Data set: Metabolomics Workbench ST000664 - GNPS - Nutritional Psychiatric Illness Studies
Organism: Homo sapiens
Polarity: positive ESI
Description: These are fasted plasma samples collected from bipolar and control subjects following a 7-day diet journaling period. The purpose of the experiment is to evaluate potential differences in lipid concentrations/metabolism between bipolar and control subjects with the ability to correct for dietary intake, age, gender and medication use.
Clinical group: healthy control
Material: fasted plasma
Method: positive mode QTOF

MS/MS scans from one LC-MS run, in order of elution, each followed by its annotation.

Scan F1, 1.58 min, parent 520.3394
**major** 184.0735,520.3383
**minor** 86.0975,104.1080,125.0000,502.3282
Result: LPC 18:2, C26H50NO7P, [M+H]+; lysophosphatidylcholine by its class-specific fragments.
Fragment ions: m/z 86.0975 C5H12N+; m/z 104.1080 C5H14NO+; m/z 125.0000 C2H6O4P+; m/z 184.0735 C5H15NO4P+; m/z 502.3282 C26H49NO6P+ loss of H2O; m/z 520.3383 precursor

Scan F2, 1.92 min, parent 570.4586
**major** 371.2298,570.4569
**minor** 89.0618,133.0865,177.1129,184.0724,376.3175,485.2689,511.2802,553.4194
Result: C29H64NO9+; most likely C29H60O9 as [M+NH4]+. No structure assigned.
Fragment ions: m/z 133.0865 C6H13O3+; m/z 177.1129 C8H17O4+; m/z 371.2298 C16H35O9+; m/z 570.4569 precursor
Chance of each structure for C29H60O9 [M+NH4]+: 0.23 CCCCCCCCCCCC(C)OCCOCCOCCOCCOCCOCCOCCOCCO; 0.06 CCCCCCCCCCCCCOCCOCCOCCOCCOCCOCCOCCOCCO; 0.03 CCCCCCC(CCCCCC)OCCOCCOCCOCCOCCOCCOCCOCCO (in silico); 0.68 none of these

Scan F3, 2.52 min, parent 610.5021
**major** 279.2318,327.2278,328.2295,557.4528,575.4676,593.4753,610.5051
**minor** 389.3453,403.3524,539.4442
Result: Composition C36H68NO6+; not identified further.
Fragment ions: m/z 279.2318 C18H31O2+; m/z 328.2295 C21H30NO2+; m/z 389.3453 C26H45O2+; m/z 539.4442 C36H59O3+ loss of H9NO3; m/z 575.4676 C36H63O5+ loss of H2O + NH3; m/z 593.4753 C36H65O6+ loss of NH3; m/z 610.5051 precursor

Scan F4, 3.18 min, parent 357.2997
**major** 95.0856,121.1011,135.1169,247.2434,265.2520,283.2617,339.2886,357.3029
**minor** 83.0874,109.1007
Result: C21H40O4, seen as [M+H]+: MG 18:1. Compound class: monoacylglycerol.
Fragment ions: m/z 95.0856 C7H11+; m/z 109.1007 C8H13+; m/z 121.1011 C9H13+; m/z 135.1169 C10H15+; m/z 247.2434 C18H31+; m/z 265.2520 C18H33O+ loss of C3H8O3; m/z 339.2886 C21H39O3+ loss of H2O; m/z 357.3029 precursor

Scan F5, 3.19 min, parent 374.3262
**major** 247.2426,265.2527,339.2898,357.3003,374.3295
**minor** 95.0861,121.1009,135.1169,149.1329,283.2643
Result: Lipid MG 18:1 (C21H40O4, [M+NH4]+); chains and positions are not fixed.
Fragment ions: m/z 95.0861 C7H11+; m/z 121.1009 C9H13+; m/z 135.1169 C10H15+; m/z 149.1329 C11H17+; m/z 247.2426 C18H31+; m/z 265.2527 C18H33O+; m/z 283.2643 C18H35O2+ loss of C3H9NO2; m/z 339.2898 C21H39O3+ loss of H2O + NH3; m/z 357.3003 C21H41O4+ loss of NH3; m/z 374.3295 precursor

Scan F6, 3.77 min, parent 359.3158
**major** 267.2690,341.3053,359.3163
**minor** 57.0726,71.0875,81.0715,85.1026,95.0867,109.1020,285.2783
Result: C21H42O4, [M+H]+: MG 18:0 or an isomer (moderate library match). Belongs to monoacylglycerol.
Fragment ions: m/z 85.1026 C6H13+; m/z 95.0867 C7H11+; m/z 109.1020 C8H13+; m/z 267.2690 C18H35O+ loss of C3H8O3; m/z 285.2783 C18H37O2+ loss of C3H6O2; m/z 341.3053 C21H41O3+ loss of H2O; m/z 359.3163 precursor

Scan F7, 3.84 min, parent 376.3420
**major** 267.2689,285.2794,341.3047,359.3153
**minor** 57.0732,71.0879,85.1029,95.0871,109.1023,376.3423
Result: C21H46NO4+; most likely C21H42O4 as [M+NH4]+. No structure assigned. Class: Glycerolipids.
Fragment ions: m/z 109.1023 C8H13+; m/z 267.2689 C18H35O+; m/z 285.2794 C18H37O2+ loss of C3H9NO2; m/z 341.3047 C21H41O3+ loss of H2O + NH3; m/z 359.3153 C21H43O4+ loss of NH3; m/z 376.3423 precursor

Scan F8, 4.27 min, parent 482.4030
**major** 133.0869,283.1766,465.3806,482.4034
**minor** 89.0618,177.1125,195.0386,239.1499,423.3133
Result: C25H56NO7+; most likely C25H52O7 as [M+NH4]+. No structure assigned. Class: Organooxygen compounds.
Fragment ions: m/z 239.1499 C10H23O6+; m/z 283.1766 C12H27O7+; m/z 465.3806 C25H53O7+ loss of NH3; m/z 482.4034 precursor
Chance of each structure for C25H52O7 [M+NH4]+: 0.22 CCCCCCCCCCCCCOCCOCCOCCOCCOCCOCCO; 0.10 CCCCCCCCCCCC(C)OCCOCCOCCOCCOCCOCCO (in silico); 0.68 none of these

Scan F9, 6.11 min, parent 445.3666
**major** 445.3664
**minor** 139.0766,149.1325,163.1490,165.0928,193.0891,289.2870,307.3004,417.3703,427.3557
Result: Composition C29H49O3+; not identified further.
Fragment ions: m/z 139.0766 C8H11O2+; m/z 149.1325 C11H17+; m/z 163.1490 C12H19+; m/z 307.3004 C21H39O+; m/z 427.3557 C29H47O2+ loss of H2O; m/z 445.3664 precursor
Chance of each structure for C29H48O3 [M+H]+: 0.06 CC(=CCC1=C(C)C(=O)C2(C)OC2(C)C1=O)CCCC(C)CCCC(C)CCCC(C)C; 0.04 Cc1c(C)c2c(c(C=O)c1O)CCC(C)(CCCC(C)CCCC(C)CCCC(C)C)O2; 0.90 none of these

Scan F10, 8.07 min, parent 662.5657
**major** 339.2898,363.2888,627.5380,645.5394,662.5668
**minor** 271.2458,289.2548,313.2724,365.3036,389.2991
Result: [M+NH4]+ of DG 18:1_20:3, C41H72O5 (rule-based lipid annotation).
Fragment ions: m/z 289.2548 C20H33O+; m/z 339.2898 C21H39O3+; m/z 363.2888 C23H39O3+; m/z 365.3036 C23H41O3+; m/z 627.5380 C41H71O4+ loss of H2O + NH3; m/z 662.5668 precursor
